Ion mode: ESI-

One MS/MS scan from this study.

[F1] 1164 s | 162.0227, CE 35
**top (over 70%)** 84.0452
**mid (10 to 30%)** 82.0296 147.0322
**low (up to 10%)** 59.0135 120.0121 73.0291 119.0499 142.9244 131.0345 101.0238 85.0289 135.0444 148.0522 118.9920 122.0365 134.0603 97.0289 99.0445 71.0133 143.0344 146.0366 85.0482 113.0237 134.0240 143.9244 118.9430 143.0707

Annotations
F1 (162.0227): Fragment formulas: 120.0121 C3H6NO2S-, 84.0452 C4H6NO-, 82.0296 C4H4NO-, 73.0291 C3H5O2-, 59.0135 C2H3O2-. Ion C5H8NO3S-, likely [M-H]- of C5H9NO3S; structure open. Likely class: Carboxylic acids and derivatives. (p = 0.97).
Ranked candidates for C5H9NO3S [M-H]-: N-acetyl-l-cysteine, CC(=O)NC(CS)C(=O)O: 0.24; Tiopronin, CC(S)C(=O)NCC(=O)O: 0.03; not listed: 0.73
